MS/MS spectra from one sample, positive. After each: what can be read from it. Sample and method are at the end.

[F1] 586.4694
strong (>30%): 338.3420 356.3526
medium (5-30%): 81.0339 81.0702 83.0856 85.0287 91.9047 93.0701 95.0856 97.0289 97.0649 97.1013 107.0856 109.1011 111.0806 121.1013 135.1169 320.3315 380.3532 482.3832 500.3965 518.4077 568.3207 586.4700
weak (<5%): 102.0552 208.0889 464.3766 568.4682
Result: Ion formula C33H64NO7+; adduct and structure open. Estimated probability 0.90. tR 9.9 min.
Annotated peaks: m/z 586.4700 C33H64NO7+ precursor | m/z 518.4077 C28H56NO7+ (loss of C5H8) | m/z 500.3965 C28H54NO6+ (loss of C5H10O) | m/z 482.3832 C28H52NO5+ | m/z 380.3532 C24H46NO2+ | m/z 356.3526 C22H46NO2+ | m/z 338.3420 C22H44NO+ | m/z 320.3315 C22H42N+ | m/z 135.1169 C10H15+ | m/z 121.1013 C9H13+ | m/z 111.0806 C7H11O+ | m/z 109.1011 C8H13+ | m/z 107.0856 C8H11+ | m/z 97.1013 C7H13+ | m/z 97.0649 C6H9O+ | m/z 97.0289 C5H5O2+ | m/z 95.0856 C7H11+ | m/z 93.0701 C7H9+ | m/z 85.0287 C4H5O2+ | m/z 83.0856 C6H11+ | m/z 81.0702 C6H9+ | m/z 81.0339 C5H5O+

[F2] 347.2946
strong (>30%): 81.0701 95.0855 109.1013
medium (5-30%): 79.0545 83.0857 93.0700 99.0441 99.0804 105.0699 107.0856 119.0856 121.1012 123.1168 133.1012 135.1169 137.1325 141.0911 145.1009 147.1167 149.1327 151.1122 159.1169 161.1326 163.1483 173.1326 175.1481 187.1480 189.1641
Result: Ion formula C23H39O2+; adduct and structure open. Estimated probability 0.98. tR 9.9 min.
Annotated peaks: m/z 189.1641 C14H21+ | m/z 187.1480 C14H19+ | m/z 175.1481 C13H19+ | m/z 173.1326 C13H17+ | m/z 163.1483 C12H19+ | m/z 161.1326 C12H17+ | m/z 159.1169 C12H15+ | m/z 151.1122 C10H15O+ | m/z 149.1327 C11H17+ | m/z 147.1167 C11H15+ | m/z 145.1009 C11H13+ | m/z 141.0911 C8H13O2+ | m/z 137.1325 C10H17+ | m/z 135.1169 C10H15+ | m/z 133.1012 C10H13+ | m/z 123.1168 C9H15+ | m/z 121.1012 C9H13+ | m/z 119.0856 C9H11+ | m/z 109.1013 C8H13+ | m/z 107.0856 C8H11+ | m/z 105.0699 C8H9+ | m/z 99.0804 C6H11O+ | m/z 99.0441 C5H7O2+ | m/z 95.0855 C7H11+ | m/z 93.0700 C7H9+ | m/z 83.0857 C6H11+ | m/z 81.0701 C6H9+ | m/z 79.0545 C6H7+

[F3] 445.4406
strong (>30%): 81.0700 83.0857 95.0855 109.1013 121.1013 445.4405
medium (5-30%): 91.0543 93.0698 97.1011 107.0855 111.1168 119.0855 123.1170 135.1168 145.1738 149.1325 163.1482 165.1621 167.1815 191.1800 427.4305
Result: Best ion formula, uncertain: C31H57O+. Estimated probability 0.83. tR 9.8 min.
Annotated peaks: m/z 445.4405 C31H57O+ precursor | m/z 427.4305 C31H55+ (loss of H2O) | m/z 191.1800 C14H23+ | m/z 163.1482 C12H19+ | m/z 149.1325 C11H17+ | m/z 135.1168 C10H15+ | m/z 123.1170 C9H15+ | m/z 121.1013 C9H13+ | m/z 119.0855 C9H11+ | m/z 111.1168 C8H15+ | m/z 109.1013 C8H13+ | m/z 107.0855 C8H11+ | m/z 97.1011 C7H13+ | m/z 95.0855 C7H11+ | m/z 93.0698 C7H9+ | m/z 91.0543 C7H7+ | m/z 83.0857 C6H11+ | m/z 81.0700 C6H9+

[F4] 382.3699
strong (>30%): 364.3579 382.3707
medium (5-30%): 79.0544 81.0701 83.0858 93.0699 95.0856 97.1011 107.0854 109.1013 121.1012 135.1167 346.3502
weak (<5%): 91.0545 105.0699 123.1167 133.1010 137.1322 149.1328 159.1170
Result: Ion C24H48NO2+, likely [M+H]+ of C24H47NO2; structure open. Likely class: Fatty Acyls. Estimated probability 0.84. tR 10.0 min.
Annotated peaks: m/z 382.3707 C24H48NO2+ precursor | m/z 364.3579 C24H46NO+ (loss of H2O) | m/z 149.1328 C11H17+ | m/z 137.1322 C10H17+ | m/z 135.1167 C10H15+ | m/z 123.1167 C9H15+ | m/z 121.1012 C9H13+ | m/z 109.1013 C8H13+ | m/z 107.0854 C8H11+ | m/z 105.0699 C8H9+ | m/z 97.1011 C7H13+ | m/z 95.0856 C7H11+ | m/z 93.0699 C7H9+ | m/z 91.0545 C7H7+ | m/z 83.0858 C6H11+ | m/z 81.0701 C6H9+ | m/z 79.0544 C6H7+

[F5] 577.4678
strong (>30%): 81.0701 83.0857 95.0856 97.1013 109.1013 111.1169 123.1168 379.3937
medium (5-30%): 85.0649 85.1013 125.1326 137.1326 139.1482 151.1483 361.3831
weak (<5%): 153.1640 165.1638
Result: [M+H]+ of C32H64O8; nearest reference CC(O)CCCCCCCCCCCCCCCCCCCCCC(O)CCOC1OC(CO)C(O)C(O)C1O, or a close isomer. Chain, branch and double-bond positions are not determined. Class: Fatty Acyls. tR 10.0 min.
Annotated peaks: m/z 379.3937 C26H51O+ | m/z 165.1638 C12H21+ | m/z 153.1640 C11H21+ | m/z 151.1483 C11H19+ | m/z 139.1482 C10H19+ | m/z 137.1326 C10H17+ | m/z 125.1326 C9H17+ | m/z 123.1168 C9H15+ | m/z 111.1169 C8H15+ | m/z 109.1013 C8H13+ | m/z 97.1013 C7H13+ | m/z 95.0856 C7H11+

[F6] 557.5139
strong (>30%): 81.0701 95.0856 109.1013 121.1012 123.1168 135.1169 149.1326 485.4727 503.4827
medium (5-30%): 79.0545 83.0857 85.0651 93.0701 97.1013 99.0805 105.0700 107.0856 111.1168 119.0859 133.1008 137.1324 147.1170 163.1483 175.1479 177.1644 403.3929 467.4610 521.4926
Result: Ion C34H69O5+, likely [M+H]+ of C34H68O5; structure open. Estimated probability 0.97. tR 9.9 min.
Structure candidates for C34H68O5 [M+H]+, most likely first: 2-[2,2,3,3-tetrakis(2-hydroxyethyl)cyclotetracosyl]ethanol, OCCC1CCCCCCCCCCCCCCCCCCCCCC(CCO)(CCO)C1(CCO)CCO, p=0.15 | cyclotetratriacontane-1,1,2,2,3-pentol, OC1CCCCCCCCCCCCCCCCCCCCCCCCCCCCCCCC(O)(O)C1(O)O, p=0.07 | [2,2,3,3-tetrakis(hydroxymethyl)cyclononacosyl]methanol, OCC1CCCCCCCCCCCCCCCCCCCCCCCCCCC(CO)(CO)C1(CO)CO, p=0.06 | other, p=0.72
Annotated peaks: m/z 521.4926 C34H65O3+ (loss of 2 H2O) | m/z 503.4827 C34H63O2+ (loss of 3 H2O) | m/z 485.4727 C34H61O+ (loss of H8O4) | m/z 467.4610 C34H59+ (loss of H10O5) | m/z 177.1644 C13H21+ | m/z 175.1479 C13H19+ | m/z 163.1483 C12H19+ | m/z 149.1326 C11H17+ | m/z 147.1170 C11H15+ | m/z 137.1324 C10H17+ | m/z 135.1169 C10H15+ | m/z 133.1008 C10H13+ | m/z 123.1168 C9H15+ | m/z 121.1012 C9H13+ | m/z 119.0859 C9H11+ | m/z 111.1168 C8H15+ | m/z 109.1013 C8H13+ | m/z 107.0856 C8H11+ | m/z 105.0700 C8H9+ | m/z 99.0805 C6H11O+ | m/z 97.1013 C7H13+ | m/z 95.0856 C7H11+ | m/z 93.0701 C7H9+ | m/z 85.0651 C5H9O+ | m/z 83.0857 C6H11+ | m/z 81.0701 C6H9+ | m/z 79.0545 C6H7+

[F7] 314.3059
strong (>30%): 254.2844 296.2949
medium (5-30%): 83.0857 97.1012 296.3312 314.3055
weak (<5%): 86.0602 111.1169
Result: Ion C19H40NO2+, likely [M+H]+ of C19H39NO2; structure open. Likely class: Carboxylic acids and derivatives. Estimated probability 0.95. tR 10.0 min.
Structure candidates for C19H39NO2 [M+H]+, most likely first: CCCCCCCCCCCCCCC(O)C(C)NC(C)=O (in silico), p=0.10 | other, p=0.90
Annotated peaks: m/z 314.3055 C19H40NO2+ precursor | m/z 296.2949 C19H38NO+ (loss of H2O) | m/z 254.2844 C17H36N+ (loss of C2H4O2) | m/z 111.1169 C8H15+ | m/z 97.1012 C7H13+ | m/z 83.0857 C6H11+

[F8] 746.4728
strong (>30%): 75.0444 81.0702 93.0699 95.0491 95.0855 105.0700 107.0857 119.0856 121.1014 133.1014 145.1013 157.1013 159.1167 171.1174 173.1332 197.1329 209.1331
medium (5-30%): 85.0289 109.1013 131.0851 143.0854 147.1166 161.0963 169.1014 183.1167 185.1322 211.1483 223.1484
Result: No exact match. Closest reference: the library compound, CC(CC(O)C(O)C(C)(C)O)C1CCC2(C)C3CCC4C(C)(C(=O)OC5OC(CO)C(O)C(O)C5O)C(O)CC(O)C45CC35CCC12C ([M+NH4]+ 702.4423), shifted by +44.0262 (+C2H4O). Likely C38H64O13, observed as [M+NH4]+. Treat the relationship as a lead only. tR 9.9 min.
Annotated peaks: m/z 211.1483 C16H19+ | m/z 197.1329 C15H17+ | m/z 185.1322 C14H17+ | m/z 183.1167 C14H15+ | m/z 173.1332 C13H17+ | m/z 171.1174 C13H15+ | m/z 169.1014 C13H13+ | m/z 161.0963 C11H13O+ | m/z 159.1167 C12H15+ | m/z 157.1013 C12H13+ | m/z 147.1166 C11H15+ | m/z 145.1013 C11H13+ | m/z 143.0854 C11H11+ | m/z 133.1014 C10H13+ | m/z 131.0851 C10H11+ | m/z 121.1014 C9H13+ | m/z 119.0856 C9H11+ | m/z 109.1013 C8H13+ | m/z 107.0857 C8H11+ | m/z 105.0700 C8H9+ | m/z 95.0855 C7H11+ | m/z 95.0491 C6H7O+ | m/z 93.0699 C7H9+ | m/z 85.0289 C4H5O2+ | m/z 81.0702 C6H9+

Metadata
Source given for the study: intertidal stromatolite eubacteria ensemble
MS platform: Q Exactive
Preparation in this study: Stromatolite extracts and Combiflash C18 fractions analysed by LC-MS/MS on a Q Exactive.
Run details: setting: intertidal pool; flag: 3; material: stromatolite
Data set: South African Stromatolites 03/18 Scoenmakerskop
